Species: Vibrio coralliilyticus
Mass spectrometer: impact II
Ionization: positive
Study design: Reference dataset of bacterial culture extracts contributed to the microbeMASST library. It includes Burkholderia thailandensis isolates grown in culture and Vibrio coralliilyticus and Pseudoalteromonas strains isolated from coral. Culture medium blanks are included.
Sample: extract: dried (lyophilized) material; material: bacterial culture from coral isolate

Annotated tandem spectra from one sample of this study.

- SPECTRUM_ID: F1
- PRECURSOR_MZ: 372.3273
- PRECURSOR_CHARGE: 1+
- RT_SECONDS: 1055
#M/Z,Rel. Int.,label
69.0694,27,
79.0545,26,
89.0415,32,
103.0538,37,
105.0698,999,C8H9+
106.0732,70,
122.0967,143,C8H12N+
372.3256,543,C25H42NO+ precursor
Assignment: Likely formula C25H41NO ([M+H]+, ion C25H42NO+). Likely class: Benzene and substituted derivatives. Estimated probability 0.97.

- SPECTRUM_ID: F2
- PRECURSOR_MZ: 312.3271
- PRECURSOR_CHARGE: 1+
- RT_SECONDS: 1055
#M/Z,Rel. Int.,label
88.0760,112,C4H10NO+
102.0911,55,C5H12NO+
242.2478,143,C15H32NO+ (C5H10 lost)
256.2635,244,C16H34NO+ (C4H8 lost)
271.2640,111,
310.3115,166,
312.3260,999,C20H42NO+ precursor
Assignment: Likely formula C20H41NO ([M+H]+, ion C20H42NO+). Estimated probability 0.96.
Ranked candidates for C20H41NO [M+H]+: 14% amylamine-C15:0, CCCCCCCCCCCCCCC(=O)NCCCCC | 10% CCCCCCCCCCCCCCC(=O)NCCC(C)C (in silico) | 6% CCCCCCCCCCCCCCC(=O)NCC(C)CC (in silico) | 70% other

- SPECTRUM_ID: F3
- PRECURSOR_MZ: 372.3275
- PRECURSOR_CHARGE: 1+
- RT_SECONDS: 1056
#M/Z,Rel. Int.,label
79.0539,37,
83.0856,24,
95.0850,26,
103.0539,40,
105.0698,999,C8H9+
106.0727,56,
122.0969,137,C8H12N+
372.3260,702,C25H42NO+ precursor
Assignment: Likely formula C25H41NO ([M+H]+, ion C25H42NO+). Likely class: Benzene and substituted derivatives. Estimated probability 0.97.

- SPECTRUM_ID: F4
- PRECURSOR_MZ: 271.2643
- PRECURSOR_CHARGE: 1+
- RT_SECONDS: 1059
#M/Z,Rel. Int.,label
71.0851,107,C5H11+
81.0695,46,C6H9+
83.0856,99,C6H11+
85.1012,140,C6H13+
89.0593,205,
95.0852,89,C7H11+
97.1006,69,C7H13+
101.0604,59,C5H9O2+
103.0755,222,C5H11O2+
109.1007,54,C8H13+
117.0916,74,C6H13O2+
139.1111,46,C9H15O+
201.1865,53,
271.2635,999,C17H35O2+ precursor
Assignment: Likely formula C17H34O2 ([M+H]+, ion C17H35O2+). Likely class: Fatty Acyls. Estimated probability 0.97.

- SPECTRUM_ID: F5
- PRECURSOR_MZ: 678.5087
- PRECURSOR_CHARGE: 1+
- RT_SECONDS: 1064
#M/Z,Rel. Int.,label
70.0649,67,C4H8N+
71.0856,87,C5H11+
81.0696,116,C6H9+
83.0853,104,C6H11+
85.1013,159,C6H13+
95.0854,238,C7H11+
97.1010,120,C7H13+
109.1010,187,C8H13+
111.1167,57,C8H15+
115.0864,284,
116.0710,51,C5H10NO2+
123.1170,92,C9H15+
125.1332,32,
137.1328,69,C10H17+
239.2363,49,C16H31O+
268.2650,92,
299.2596,38,
313.2739,36,
537.4874,999,C34H65O4+
538.4914,305,
539.4944,53,
678.5060,258,C36H73NO8P+ precursor
Assignment: PE 31:0, C36H72NO8P, [M+H]+; phosphatidylethanolamine by its class-specific fragments.

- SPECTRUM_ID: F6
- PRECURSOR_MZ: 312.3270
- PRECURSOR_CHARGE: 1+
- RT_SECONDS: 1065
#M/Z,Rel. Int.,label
74.0598,27,C3H8NO+
88.0756,131,C4H10NO+
97.1007,13,
100.0762,12,
102.0914,91,C5H12NO+
116.1069,32,C6H14NO+
130.1229,16,
256.2637,573,C16H34NO+ (C4H8 lost)
257.2672,89,
310.3105,14,
312.3261,999,C20H42NO+ precursor
Assignment: Ion formula C20H42NO+; adduct and structure open. Estimated probability 1.00.

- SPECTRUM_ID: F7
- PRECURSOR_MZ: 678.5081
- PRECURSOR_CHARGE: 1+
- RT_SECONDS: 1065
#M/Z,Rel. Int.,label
70.0646,63,C4H8N+
71.0857,91,C5H11+
81.0700,130,C6H9+
83.0854,114,C6H11+
85.1012,133,C6H13+
95.0857,294,C7H11+
97.1007,104,C7H13+
109.1018,161,C8H13+
111.1179,46,
115.0867,290,
116.0710,38,
123.1173,102,C9H15+
137.1324,51,C10H17+
151.1482,32,
239.2379,57,
268.2640,92,C17H34NO+
299.2578,36,
313.2743,41,C19H37O3+
537.4865,999,C34H65O4+
538.4911,348,
539.4938,75,
678.5041,297,C36H73NO8P+ precursor
Assignment: [M+H]+ of PE 31:0, C36H72NO8P (rule-based lipid annotation).

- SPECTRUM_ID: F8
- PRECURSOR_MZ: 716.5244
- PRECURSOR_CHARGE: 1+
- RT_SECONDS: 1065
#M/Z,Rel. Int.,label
81.0700,218,C6H9+
83.0852,251,C6H11+
85.1012,83,C6H13+
93.0697,94,C7H9+
95.0856,420,C7H11+
97.1010,255,C7H13+
109.1012,196,C8H13+
111.1170,98,C8H15+
115.0865,397,
121.1015,280,C9H13+
123.1169,145,C9H15+
135.1169,209,C10H15+
137.1330,85,C10H17+
149.1333,90,C11H17+
237.2207,121,C16H29O+
265.2535,112,
280.2631,111,C18H34NO+
311.2567,85,C19H35O3+
575.5027,999,C37H67O4+
576.5062,379,
577.5176,584,C37H69O4+
716.5226,582,C39H75NO8P+ precursor
Assignment: Level 3: PE 34:2 | C39H74NO8P | [M+H]+.
